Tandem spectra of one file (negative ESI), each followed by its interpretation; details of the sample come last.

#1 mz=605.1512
mz:59.0125 int:28
mz:71.0124 int:18
mz:73.0282 int:30
mz:96.9589 int:32
mz:117.0182 int:74
mz:284.0325 int:14 = C15H8O6-•
mz:297.0401 int:27 = C16H9O6-
mz:298.0480 int:50 = C16H10O6-•
mz:308.0329 int:27
mz:323.0561 int:35 = C18H11O6-
mz:327.0508 int:17 = C17H11O7-
mz:339.0503 int:22
mz:341.0664 int:49 = C18H13O7-
mz:344.0538 int:14 = C17H12O8-•
mz:423.0721 int:100 = C22H15O9- (loss of C6H14O6)
mz:441.0810 int:14
mz:487.1245 int:78 = C24H23O11- (loss of C4H6O4)
mz:605.1505 int:32 = C28H29O15- (precursor)
Annotation: Composition C28H29O15-; not identified further. Likely class: Flavonoids. Confidence 0.98. Energy setting: 27.5.

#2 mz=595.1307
mz:151.0031 int:5
mz:243.0296 int:10 = C13H7O5-
mz:255.0298 int:25
mz:271.0248 int:54
mz:272.0289 int:5
mz:300.0274 int:100 = C15H8O7-•
mz:301.0333 int:18
mz:595.1302 int:57 = C26H27O16- (precursor)
Annotation: Likely formula C26H28O16 ([M-H]-, ion C26H27O16-). Confidence 0.99. Energy setting: 27.5.
Ranked candidates for C26H28O16 [M-H]-: Quercetin 3-sambubioside, O=c1c(OC2OC(CO)C(O)C(O)C2OC2OCC(O)C(O)C2O)c(-c2ccc(O)c(O)c2)oc2cc(O)cc(O)c12 (0.20); O=c1c(OC2OC(CO)C(O)C(O)C2OC2OC(CO)C(O)C2O)c(-c2ccc(O)c(O)c2)oc2cc(O)cc(O)c12 (0.10); O=c1c(OC2OC(CO)C(O)C2OC2OC(CO)C(O)C(O)C2O)c(-c2ccc(O)c(O)c2)oc2cc(O)cc(O)c12 (0.04); other (0.66)

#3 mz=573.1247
mz:59.0125 int:18
mz:69.0332 int:21
mz:96.9589 int:52
mz:133.0284 int:29
mz:285.0404 int:45 = C15H9O6-
mz:297.0404 int:68 = C16H9O6-
mz:298.0473 int:23
mz:309.0402 int:30 = C17H9O6-
mz:324.0268 int:21
mz:325.0351 int:81 = C17H9O7-
mz:337.0342 int:23
mz:353.0299 int:46
mz:409.0563 int:100 = C21H13O9- (loss of C6H12O5)
mz:410.0602 int:17
mz:427.0664 int:56 = C21H15O10- (loss of C6H10O4)
mz:488.1598 int:21
mz:491.1599 int:13
mz:573.1234 int:77 = C27H25O14- (precursor)
Annotation: Composition C27H25O14-; not identified further. Confidence 0.94. Energy setting: 27.5.

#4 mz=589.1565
mz:59.0125 int:57
mz:71.0125 int:12
mz:280.0380 int:11
mz:284.0328 int:21 = C15H8O6-•
mz:297.0401 int:12 = C16H9O6-
mz:298.0478 int:19 = C16H10O6-•
mz:299.0557 int:23 = C16H11O6-
mz:308.0325 int:44
mz:309.0399 int:26 = C17H9O6-
mz:323.0559 int:63 = C18H11O6-
mz:325.0716 int:18 = C18H13O6-
mz:336.0275 int:18
mz:337.0348 int:20
mz:341.0666 int:17 = C18H13O7-
mz:351.0508 int:35 = C19H11O7-
mz:425.0877 int:100 = C22H17O9- (loss of C6H12O5)
mz:426.0920 int:14
mz:589.1559 int:79 = C28H29O14- (precursor)
Annotation: Likely formula C28H30O14 ([M-H]-, ion C28H29O14-). Confidence 0.99. Energy setting: 27.5.
Ranked candidates for C28H30O14 [M-H]-: 3'-O-Methylmaysin, COc1cc(-c2cc(=O)c3c(O)c(C4OC(C)C(=O)C(O)C4OC4OC(C)C(O)C(O)C4O)c(O)cc3o2)ccc1O (0.08); COc1ccc(-c2cc(=O)c3c(O)c(C4OC(C)C(=O)C(O)C4OC4OC(C)C(O)C(O)C4O)c(O)cc3o2)cc1O (in silico) (0.04); other (0.88)

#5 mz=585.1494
mz:59.0125 int:14
mz:79.9561 int:17
mz:95.9509 int:4
mz:96.9589 int:100 = CH2FS2-
mz:103.0025 int:11 = C4H4FS-
mz:164.9855 int:5 = C5H6FOS2-
mz:241.0020 int:6
mz:256.9970 int:5
mz:342.9979 int:4
mz:409.1181 int:5
mz:421.1166 int:8
mz:439.1276 int:39
mz:481.1389 int:22
mz:495.1173 int:5
mz:499.1422 int:5
mz:525.1282 int:33 = C23H23N7O4S2-•
mz:541.1511 int:6
mz:585.1467 int:20 = C25H26FN8O4S2- (precursor)
Annotation: Level 4: C25H26FN8O4S2-. Energy setting: 27.5.

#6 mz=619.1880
mz:161.0233 int:7
mz:179.0341 int:62
mz:194.0578 int:60 = C10H10O4-•
mz:209.0813 int:100 = C11H13O4-
mz:210.0847 int:6
mz:371.1342 int:24 = C17H23O9-
mz:413.1454 int:10 = C19H25O10-
Annotation: Likely formula C26H36O17 ([M-H]-, ion C26H35O17-). Confidence 0.98. Energy setting: 27.5.

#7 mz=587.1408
mz:59.0125 int:5
mz:96.9590 int:9
mz:171.1023 int:4 = C9H15O3-
mz:191.0556 int:4 = C7H11O6-
mz:223.0398 int:4
mz:267.0300 int:7
mz:284.0318 int:4
mz:295.0248 int:33
mz:296.0291 int:6
mz:323.0198 int:50
mz:324.0254 int:11
mz:338.0432 int:88 = C18H10O7-•
mz:339.0481 int:14
mz:485.1091 int:7 = C24H21O11- (loss of C4H6O3)
mz:587.1404 int:100 = C28H27O14- (precursor)
Annotation: Likely formula C28H28O14 ([M-H]-, ion C28H27O14-). Confidence 0.95. Energy setting: 27.5.

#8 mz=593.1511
mz:227.0344 int:28 = C13H7O4-
mz:229.0500 int:4 = C13H9O4-
mz:255.0296 int:55
mz:256.0345 int:6
mz:284.0325 int:81 = C15H8O6-•
mz:285.0396 int:33
mz:593.1508 int:100 = C27H29O15- (precursor)
Annotation: [M-H]-, C27H30O15, CC1OC(OCC2OC(Oc3c(-c4ccc(O)cc4)oc4cc(O)cc(O)c4c3=O)C(O)C(O)C2O)C(O)C(O)C1O, kaempferol-3-O-rutinoside [level 2] Alternative with the same formula: Kaempferol-3-O-glucosyl(1-2)rhamnoside (CC1OC(Oc2c(-c3ccc(O)cc3)oc3cc(O)cc(O)c3c2=O)C(OC2OC(CO)C(O)C(O)C2O)C(O)C1O). Energy setting: 27.5.

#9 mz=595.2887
mz:61.9870 int:4
mz:78.9578 int:76
mz:96.9684 int:14
mz:152.9949 int:60
mz:241.0114 int:32 = C6H10O8P-
mz:279.2328 int:61 = C18H31O2-
mz:280.2369 int:7
mz:315.0487 int:10 = C9H16O10P-
mz:415.2264 int:7 = C21H36O6P- (loss of C6H12O6)
mz:595.2890 int:100 = C27H48O12P- (precursor)
Annotation: [M-H]- of LPI 18:2, C27H49O12P (rule-based lipid annotation). The chain is known only by its carbons and double bonds. Energy setting: 27.5.

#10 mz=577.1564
mz:59.0125 int:27
mz:71.0125 int:9
mz:85.0283 int:7
mz:89.0233 int:5
mz:117.0334 int:6
mz:175.0028 int:9
mz:269.0455 int:8 = C15H9O5-
mz:281.0456 int:7 = C16H9O5-
mz:282.0532 int:5
mz:283.0608 int:8 = C16H11O5-
mz:293.0454 int:100 = C17H9O5-
mz:294.0493 int:10
mz:311.0556 int:12 = C17H11O6-
mz:323.0558 int:8 = C18H11O6-
mz:341.0668 int:8 = C18H13O7-
mz:413.0875 int:39 = C21H17O9- (loss of C6H12O5)
mz:414.0913 int:5
mz:577.1558 int:70 = C27H29O14- (precursor)
Annotation: [M-H]- of C27H30O14: Vitexin-2''-O-rhamnoside, CC1OC(OC2C(c3c(O)cc(O)c4c(=O)cc(-c5ccc(O)cc5)oc34)OC(CO)C(O)C2O)C(O)C(O)C1O, or an isomer much like it. Confidence 1.00. Energy setting: 27.5.
Ranked candidates for C27H30O14 [M-H]-: Vitexin-2''-O-rhamnoside, CC1OC(OC2C(c3c(O)cc(O)c4c(=O)cc(-c5ccc(O)cc5)oc34)OC(CO)C(O)C2O)C(O)C(O)C1O (0.49); CC1OC(Oc2ccccc2-c2cc(=O)c3c(O)cc(O)c(C4OC(CO)C(O)C(O)C4O)c3o2)C(O)C(O)C1O (0.03); other (0.48)

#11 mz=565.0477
mz:78.9577 int:100
mz:96.9684 int:37
mz:111.0190 int:7
mz:158.9245 int:14
mz:241.0121 int:8 = C6H10O8P-
mz:272.9571 int:5 = C5H7O9P2-
mz:323.0284 int:52 = C9H12N2O9P-
mz:565.0466 int:17 = C15H23N2O17P2- (precursor)
Annotation: [M-H]-, C15H24N2O17P2, OC1C(COP(=O)(O)OP(=O)(O)OC2OC(CO)C(O)C(O)C2O)OC(n2ccc(=O)[nH]c2=O)C1O, Uridine diphosphate glucose [level 2] A positional isomer or stereoisomer could give the same spectrum. Energy setting: 27.5.

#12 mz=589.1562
mz:59.0125 int:22
mz:202.9982 int:6
mz:284.0326 int:18
mz:296.0311 int:6
mz:299.0557 int:20 = C16H11O6-
mz:308.0322 int:11
mz:309.0404 int:22 = C17H9O6-
mz:310.0475 int:8
mz:311.0560 int:10 = C17H11O6-
mz:323.0555 int:14
mz:325.0714 int:20 = C18H13O6-
mz:336.0271 int:14
mz:337.0352 int:21
mz:351.0507 int:38 = C19H11O7-
mz:352.0560 int:9
mz:425.0876 int:100 = C22H17O9- (loss of C6H12O5)
mz:426.0907 int:12
mz:589.1577 int:14 = C28H29O14- (precursor)
Annotation: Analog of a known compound (CC1OC(c2c(O)cc3oc(-c4ccc(O)cc4)cc(=O)c3c2O)C(OC2OC(C)C(O)C(O)C2O)C(O)C1=O); mass difference +30.0106, +CH2O. Ion C28H29O14-, neutral C28H30O14. The link is tentative. Energy setting: 27.5.

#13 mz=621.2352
mz:459.2253 int:16
mz:474.2166 int:12
mz:485.1992 int:16 = C31H25N4O2- (loss of C4H8O5)
mz:486.2058 int:33
mz:489.2300 int:17
mz:501.2297 int:100
mz:502.2337 int:20
mz:516.1796 int:11 = C28H26N3O7- (loss of C7H7N)
mz:518.2321 int:16 = C32H30N4O3-•
mz:527.2097 int:10
mz:533.2599 int:29
mz:545.2192 int:59 = C33H29N4O4- (loss of C2H4O3)
mz:546.2228 int:12
mz:548.2054 int:19
mz:559.2357 int:15 = C34H31N4O4- (loss of CH2O3)
mz:562.2211 int:20 = C33H30N4O5-•
mz:577.2446 int:22 = C34H33N4O5- (loss of CO2)
mz:621.2342 int:27 = C35H33N4O7- (precursor)
Annotation: Likely formula C35H34N4O7 ([M-H]-, ion C35H33N4O7-). Likely class: Tetrapyrroles and derivatives. Confidence 0.97. Energy setting: 27.5.

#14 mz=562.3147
mz:78.9577 int:8
mz:199.1334 int:25 = C11H19O3-
mz:214.0482 int:5 = C5H13NO6P-
mz:347.2589 int:5 = C22H35O3-
mz:365.2694 int:100 = C22H37O4- (loss of C5H12NO5P)
mz:366.2736 int:12
mz:562.3145 int:20 = C27H49NO9P- (precursor)
Annotation: Likely formula C27H50NO9P ([M-H]-, ion C27H49NO9P-). Likely class: Glycerophospholipids. Confidence 0.97. Energy setting: 27.5.

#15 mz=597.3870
mz:59.0125 int:2
mz:61.9870 int:4
mz:81.0333 int:13 = C3H3N3-•
mz:83.0490 int:37
mz:93.0334 int:3
mz:96.9588 int:15
mz:100.0757 int:5
mz:191.0554 int:7
mz:199.1809 int:7 = C11H23N2O-
mz:225.1603 int:8 = C12H21N2O2-
mz:243.1710 int:20 = C12H23N2O3-
mz:353.2079 int:6 = C18H29N2O5-
mz:451.3283 int:2
mz:469.3392 int:14 = C24H45N4O5- (loss of C6H8O3)
mz:511.1848 int:6
mz:553.1987 int:3
mz:579.3790 int:3
mz:597.3870 int:100 = C30H53N4O8- (precursor)
Annotation: Composition C30H53N4O8-; not identified further. Likely class: Fatty Acyls. Confidence 1.00. Energy setting: 27.5.

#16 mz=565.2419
mz:59.0125 int:5
mz:61.9870 int:4
mz:78.9578 int:70
mz:96.9589 int:8
mz:96.9683 int:12
mz:152.9949 int:100
mz:223.0006 int:12
mz:241.0113 int:23 = C6H10O8P-
mz:249.1856 int:43 = C16H25O2-
mz:250.1884 int:4
mz:315.0478 int:17
mz:565.2422 int:79 = C25H42O12P- (precursor)
Annotation: Fragments are those of a lysophosphatidylinositol. Mass fits LPI 16:3, C25H43O12P, as [M-H]-. Energy setting: 27.5.

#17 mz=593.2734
mz:78.9577 int:66
mz:96.9684 int:11
mz:152.9949 int:100
mz:223.0006 int:10
mz:241.0115 int:24 = C6H10O8P-
mz:277.2170 int:43 = C18H29O2-
mz:278.2199 int:5
mz:315.0485 int:16 = C9H16O10P-
mz:593.2730 int:85 = C27H46O12P- (precursor)
Annotation: lysophosphatidylinositol; LPI 18:3; C27H47O12P; [M-H]-. Double-bond position and branching are not determined. Energy setting: 27.5.

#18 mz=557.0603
mz:107.0127 int:6
mz:151.0027 int:18
mz:243.0299 int:4 = C13H7O5-
mz:271.0248 int:6
mz:299.0194 int:11
mz:300.0273 int:24 = C15H8O7-•
mz:314.0428 int:7
mz:315.0508 int:100 = C16H11O7-
mz:316.0542 int:9
mz:477.1035 int:22 = C22H21O12- (loss of SO3)
mz:557.0599 int:13 = C22H21O15S- (precursor)
Annotation: Likely formula C22H22O15S ([M-H]-, ion C22H21O15S-). Confidence 0.98. Energy setting: 27.5.

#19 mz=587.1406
mz:96.9591 int:3
mz:251.0345 int:3
mz:267.0299 int:6
mz:284.0338 int:4
mz:295.0246 int:31
mz:296.0305 int:5
mz:299.0561 int:4 = C16H11O6-
mz:323.0197 int:49
mz:324.0250 int:11
mz:338.0431 int:77 = C18H10O7-•
mz:339.0476 int:12
mz:423.0710 int:4
mz:485.1079 int:8
mz:587.1405 int:100 = C28H27O14- (precursor)
Annotation: Likely formula C28H28O14 ([M-H]-, ion C28H27O14-). Confidence 0.95. Energy setting: 27.5.

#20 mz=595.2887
mz:78.9577 int:67
mz:96.9684 int:13
mz:152.9948 int:100
mz:223.0007 int:10 = C6H8O7P-
mz:241.0114 int:27 = C6H10O8P-
mz:279.2328 int:65 = C18H31O2-
mz:280.2362 int:8
mz:315.0485 int:16 = C9H16O10P-
mz:595.2886 int:85 = C27H48O12P- (precursor)
Annotation: lysophosphatidylinositol; LPI 18:2; C27H49O12P; [M-H]-. Energy setting: 27.5.

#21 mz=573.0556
mz:96.9589 int:12
mz:139.0027 int:7
mz:151.0027 int:7
mz:165.9900 int:9
mz:242.0215 int:6
mz:270.0174 int:7
mz:271.0245 int:5
mz:285.0403 int:16 = C15H9O6-
mz:287.0190 int:4
mz:313.0351 int:5 = C16H9O7-
mz:316.0221 int:22 = C15H8O8-•
mz:330.0378 int:4
mz:331.0457 int:100 = C16H11O8-
mz:332.0493 int:9
mz:373.0566 int:4 = C18H13O9- (loss of C4H8O7S)
mz:461.0715 int:4
mz:493.0985 int:35 = C22H21O13- (loss of SO3)
mz:573.0544 int:5 = C22H21O16S- (precursor)
Annotation: Likely formula C22H22O16S ([M-H]-, ion C22H21O16S-). Confidence 0.99. Energy setting: 27.5.

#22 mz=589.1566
mz:59.0125 int:13
mz:69.0332 int:21
mz:97.0283 int:9
mz:141.0183 int:9
mz:171.1019 int:9
mz:185.0084 int:12
mz:191.0552 int:11
mz:284.0326 int:17 = C15H8O6-•
mz:299.0559 int:21 = C16H11O6-
mz:309.0404 int:21 = C17H9O6-
mz:310.0471 int:8
mz:311.0558 int:9 = C17H11O6-
mz:325.0715 int:22 = C18H13O6-
mz:336.0274 int:15
mz:337.0350 int:19
mz:351.0505 int:38 = C19H11O7-
mz:425.0875 int:100 = C22H17O9- (loss of C6H12O5)
mz:426.0911 int:13
Annotation: Likely formula C28H30O14 ([M-H]-, ion C28H29O14-). Confidence 0.98. Energy setting: 27.5.
Ranked candidates for C28H30O14 [M-H]-: 3'-O-Methylmaysin, COc1cc(-c2cc(=O)c3c(O)c(C4OC(C)C(=O)C(O)C4OC4OC(C)C(O)C(O)C4O)c(O)cc3o2)ccc1O (0.08); COc1ccc(-c2cc(=O)c3c(O)c(C4OC(C)C(=O)C(O)C4OC4OC(C)C(O)C(O)C4O)c(O)cc3o2)cc1O (in silico) (0.04); other (0.88)

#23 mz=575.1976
mz:161.0235 int:10
mz:179.0342 int:71
mz:194.0577 int:58 = C10H10O4-•
mz:209.0813 int:100 = C11H13O4-
mz:210.0846 int:6
mz:371.1345 int:12 = C17H23O9-
mz:413.1451 int:13 = C19H25O10- (loss of C6H10O5)
Annotation: Likely formula C25H36O15 ([M-H]-, ion C25H35O15-). Confidence 0.99. Energy setting: 27.5.

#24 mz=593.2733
mz:78.9578 int:70
mz:96.9684 int:12
mz:152.9949 int:100
mz:223.0008 int:9 = C6H8O7P-
mz:241.0116 int:24 = C6H10O8P-
mz:277.2172 int:44 = C18H29O2-
mz:278.2208 int:5
mz:315.0487 int:16 = C9H16O10P-
mz:593.2731 int:75 = C27H46O12P- (precursor)
Annotation: Lipid: LPI 18:3 (C27H47O12P, [M-H]-). Double-bond position and branching are not determined. Energy setting: 27.5.

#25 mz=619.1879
mz:161.0236 int:9
mz:179.0342 int:64 = C9H7O4-
mz:194.0577 int:59 = C10H10O4-•
mz:209.0813 int:100 = C11H13O4-
mz:210.0855 int:6
mz:371.1349 int:14 = C17H23O9-
mz:413.1454 int:17 = C19H25O10-
Annotation: Likely formula C26H36O17 ([M-H]-, ion C26H35O17-). Confidence 0.98. Energy setting: 27.5.

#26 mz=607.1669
mz:59.0125 int:17
mz:133.0284 int:16
mz:285.0399 int:34 = C15H9O6-
mz:297.0401 int:50 = C16H9O6-
mz:298.0480 int:49 = C16H10O6-•
mz:299.0548 int:17
mz:308.0320 int:11
mz:309.0397 int:20
mz:311.0558 int:39 = C17H11O6-
mz:323.0560 int:19 = C18H11O6-
mz:327.0511 int:14 = C17H11O7-
mz:337.0352 int:32
mz:411.0719 int:100 = C21H15O9- (loss of C7H16O6)
mz:425.0876 int:34 = C22H17O9- (loss of C6H14O6)
mz:473.1069 int:19
mz:575.1407 int:52 = C27H27O14- (loss of CH4O)
mz:589.1560 int:56 = C28H29O14- (loss of H2O)
mz:607.1675 int:38 = C28H31O15- (precursor)
Annotation: Likely formula C28H32O15 ([M-H]-, ion C28H31O15-). Confidence 0.97. Energy setting: 27.5.

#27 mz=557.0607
mz:300.0274 int:32 = C15H8O7-•
mz:315.0509 int:100 = C16H11O7-
mz:316.0541 int:10
mz:477.1036 int:26 = C22H21O12- (loss of SO3)
mz:478.1070 int:4
mz:557.0604 int:12 = C22H21O15S- (precursor)
Annotation: Likely formula C22H22O15S ([M-H]-, ion C22H21O15S-). Confidence 0.99. Energy setting: 27.5.

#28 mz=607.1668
mz:59.0125 int:9
mz:202.9980 int:4
mz:284.0325 int:15 = C15H8O6-•
mz:296.0323 int:5
mz:299.0562 int:20 = C16H11O6-
mz:308.0323 int:5
mz:309.0401 int:17 = C17H9O6-
mz:310.0471 int:7
mz:311.0556 int:9 = C17H11O6-
mz:325.0712 int:17 = C18H13O6-
mz:336.0273 int:13
mz:337.0347 int:17
mz:351.0507 int:33 = C19H11O7-
mz:352.0566 int:7
mz:381.0987 int:5 = C21H17O7-
mz:425.0875 int:100 = C22H17O9- (loss of C6H14O6)
mz:426.0910 int:13
Annotation: Likely formula C28H32O15 ([M-H]-, ion C28H31O15-). Confidence 1.00. Energy setting: 27.5.
Ranked candidates for C28H32O15 [M-H]-: COc1ccc(-c2cc(=O)c3c(O)c(C4OC(CO)C(O)C(O)C4OC4OC(C)C(O)C(O)C4O)c(O)cc3o2)cc1O (in silico) (0.19); COc1cc(-c2cc(=O)c3c(O)c(C4OC(CO)C(O)C(O)C4OC4OC(C)C(O)C(O)C4O)c(O)cc3o2)ccc1O (0.14); other (0.67)

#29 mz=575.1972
mz:161.0235 int:10
mz:179.0342 int:75
mz:180.0373 int:4
mz:194.0578 int:64 = C10H10O4-•
mz:209.0813 int:100 = C11H13O4-
mz:210.0847 int:6
mz:371.1346 int:17 = C17H23O9-
mz:413.1450 int:6 = C19H25O10- (loss of C6H10O5)
Annotation: Likely formula C25H36O15 ([M-H]-, ion C25H35O15-). Confidence 0.99. Energy setting: 27.5.

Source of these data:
Source given for the study: Oenanthe javanica
Acquired on: Q Exactive
Data set: Reference metabolome of Oenanthe javanica, several tissues, redundant spectra removed
